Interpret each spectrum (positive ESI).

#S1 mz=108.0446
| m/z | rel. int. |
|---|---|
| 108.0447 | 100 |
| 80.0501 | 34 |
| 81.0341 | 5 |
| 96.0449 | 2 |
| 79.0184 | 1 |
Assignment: The ion is C6H6NO+. Retention 68 s.
Peaks: 108.0447 C6H6NO+ (precursor); 81.0341 C5H5O+; 80.0501 C5H6N+

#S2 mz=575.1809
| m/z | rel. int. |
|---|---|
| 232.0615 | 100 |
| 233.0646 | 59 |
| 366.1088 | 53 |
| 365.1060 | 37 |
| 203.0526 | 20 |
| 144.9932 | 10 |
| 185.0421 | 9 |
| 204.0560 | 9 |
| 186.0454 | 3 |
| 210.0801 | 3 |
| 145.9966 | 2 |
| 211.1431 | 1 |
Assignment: Not annotated. Retention 77 s.

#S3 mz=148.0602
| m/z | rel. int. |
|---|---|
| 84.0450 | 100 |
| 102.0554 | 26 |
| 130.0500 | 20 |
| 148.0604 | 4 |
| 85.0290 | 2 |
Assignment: [M+H]+ of C5H9NO4: glutamic acid, NC(CCC(=O)O)C(=O)O. Class: Carboxylic acids and derivatives. Retention 70 s.
Possible structures for C5H9NO4 [M+H]+ (probability): glutamic acid, NC(CCC(=O)O)C(=O)O (0.94); other (0.06)
Peaks: 148.0604 C5H10NO4+ (precursor); 130.0500 C5H8NO3+; 102.0554 C4H8NO2+; 84.0450 C4H6NO+

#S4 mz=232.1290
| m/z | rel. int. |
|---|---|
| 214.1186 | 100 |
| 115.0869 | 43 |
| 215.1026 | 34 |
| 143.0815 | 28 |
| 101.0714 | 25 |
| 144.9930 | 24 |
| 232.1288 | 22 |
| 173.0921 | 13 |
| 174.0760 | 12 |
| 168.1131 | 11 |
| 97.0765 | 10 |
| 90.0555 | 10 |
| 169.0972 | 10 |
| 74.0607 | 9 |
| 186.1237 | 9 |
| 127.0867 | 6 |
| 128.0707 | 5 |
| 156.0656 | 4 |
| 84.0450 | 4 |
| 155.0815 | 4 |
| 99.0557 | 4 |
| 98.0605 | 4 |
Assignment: C9H18N3O4+; most likely C9H17N3O4 as [M+H]+. No structure assigned. Class: Carboxylic acids and derivatives. Retention 71 s.
Peaks: 232.1288 C9H18N3O4+ (precursor); 215.1026 C9H15N2O4+; 214.1186 C9H16N3O3+; 186.1237 C8H16N3O2+; 174.0760 C7H12NO4+; 173.0921 C7H13N2O3+; 169.0972 C8H13N2O2+; 168.1131 C8H14N3O+; 156.0656 C7H10NO3+; 155.0815 C7H11N2O2+; 143.0815 C6H11N2O2+; 128.0707 C6H10NO2+; 127.0867 C6H11N2O+; 115.0869 C5H11N2O+; 101.0714 C4H9N2O+; 97.0765 C5H9N2+; 90.0555 C3H8NO2+; 84.0450 C4H6NO+; 74.0607 C3H8NO+

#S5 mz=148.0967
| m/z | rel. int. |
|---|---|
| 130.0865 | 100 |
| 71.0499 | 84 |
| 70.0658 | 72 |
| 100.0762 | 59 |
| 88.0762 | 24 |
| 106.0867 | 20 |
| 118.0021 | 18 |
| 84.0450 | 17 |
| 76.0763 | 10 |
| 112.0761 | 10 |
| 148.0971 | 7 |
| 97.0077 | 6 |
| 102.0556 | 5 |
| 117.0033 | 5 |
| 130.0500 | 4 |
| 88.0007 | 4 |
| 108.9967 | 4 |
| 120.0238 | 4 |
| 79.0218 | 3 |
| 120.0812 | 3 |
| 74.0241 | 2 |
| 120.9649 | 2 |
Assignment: The ion is C6H14NO3+. Retention 92 s.
Peaks: 148.0971 C6H14NO3+ (precursor); 130.0865 C6H12NO2+; 112.0761 C6H10NO+; 106.0867 C4H12NO2+; 102.0556 C4H8NO2+; 100.0762 C5H10NO+; 88.0762 C4H10NO+; 84.0450 C4H6NO+; 76.0763 C3H10NO+; 71.0499 C4H7O+; 70.0658 C4H8N+

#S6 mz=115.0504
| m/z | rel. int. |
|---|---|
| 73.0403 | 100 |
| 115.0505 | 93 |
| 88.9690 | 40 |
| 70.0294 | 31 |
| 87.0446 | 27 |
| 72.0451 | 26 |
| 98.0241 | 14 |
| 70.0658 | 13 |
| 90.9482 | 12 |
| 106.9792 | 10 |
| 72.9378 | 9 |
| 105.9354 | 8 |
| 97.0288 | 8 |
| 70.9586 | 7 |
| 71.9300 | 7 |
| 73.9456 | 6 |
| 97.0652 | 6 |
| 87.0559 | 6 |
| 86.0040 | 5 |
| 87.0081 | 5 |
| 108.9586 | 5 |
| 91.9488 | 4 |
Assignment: C4H7N2O2+; most likely C4H6N2O2 as [M+H]+. No structure assigned. Retention 94 s.
Peaks: 115.0505 C4H7N2O2+ (precursor); 98.0241 C4H4NO2+; 87.0559 C3H7N2O+; 73.0403 C2H5N2O+; 72.0451 C3H6NO+; 70.0294 C3H4NO+

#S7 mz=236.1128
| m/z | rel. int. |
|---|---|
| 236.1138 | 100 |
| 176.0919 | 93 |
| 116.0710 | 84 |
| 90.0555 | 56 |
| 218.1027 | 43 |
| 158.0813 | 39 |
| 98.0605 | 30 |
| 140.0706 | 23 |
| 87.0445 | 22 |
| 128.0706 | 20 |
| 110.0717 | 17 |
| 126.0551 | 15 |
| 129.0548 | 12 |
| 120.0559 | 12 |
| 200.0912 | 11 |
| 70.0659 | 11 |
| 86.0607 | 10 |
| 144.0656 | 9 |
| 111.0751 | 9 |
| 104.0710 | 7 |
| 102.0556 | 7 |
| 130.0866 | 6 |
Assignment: C9H18NO6+; most likely C9H17NO6 as [M+H]+. No structure assigned. Class: Carboxylic acids and derivatives. Retention 74 s.
Peaks: 236.1138 C9H18NO6+ (precursor); 218.1027 C9H16NO5+; 200.0912 C9H14NO4+; 176.0919 C7H14NO4+; 158.0813 C7H12NO3+; 144.0656 C6H10NO3+; 140.0706 C7H10NO2+; 130.0866 C6H12NO2+; 129.0548 C6H9O3+; 128.0706 C6H10NO2+; 126.0551 C6H8NO2+; 116.0710 C5H10NO2+; 104.0710 C4H10NO2+; 102.0556 C4H8NO2+; 98.0605 C5H8NO+; 90.0555 C3H8NO2+; 87.0445 C4H7O2+; 86.0607 C4H8NO+; 70.0659 C4H8N+

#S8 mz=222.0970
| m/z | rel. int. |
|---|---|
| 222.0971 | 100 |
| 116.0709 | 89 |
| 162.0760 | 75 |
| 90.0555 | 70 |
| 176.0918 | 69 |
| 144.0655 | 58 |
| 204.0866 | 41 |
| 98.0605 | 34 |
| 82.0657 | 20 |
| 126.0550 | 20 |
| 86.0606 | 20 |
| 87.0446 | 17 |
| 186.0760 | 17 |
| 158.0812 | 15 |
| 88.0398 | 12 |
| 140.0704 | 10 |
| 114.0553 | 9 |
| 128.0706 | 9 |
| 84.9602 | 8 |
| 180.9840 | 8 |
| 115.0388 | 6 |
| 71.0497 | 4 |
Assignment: C8H16NO6+; most likely C8H15NO6 as [M+H]+. No structure assigned. Class: Carboxylic acids and derivatives. Retention 95 s.
Peaks: 222.0971 C8H16NO6+ (precursor); 204.0866 C8H14NO5+; 186.0760 C8H12NO4+; 176.0918 C7H14NO4+; 162.0760 C6H12NO4+; 158.0812 C7H12NO3+; 144.0655 C6H10NO3+; 140.0704 C7H10NO2+; 128.0706 C6H10NO2+; 126.0550 C6H8NO2+; 116.0709 C5H10NO2+; 115.0388 C5H7O3+; 114.0553 C5H8NO2+; 98.0605 C5H8NO+; 90.0555 C3H8NO2+; 88.0398 C3H6NO2+; 87.0446 C4H7O2+; 86.0606 C4H8NO+; 82.0657 C5H8N+; 71.0497 C4H7O+

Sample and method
Source: Streptomyces scabies
MS platform: Q Exactive
Genotype: wild type
Medium: YMS
Extract: methanol
Data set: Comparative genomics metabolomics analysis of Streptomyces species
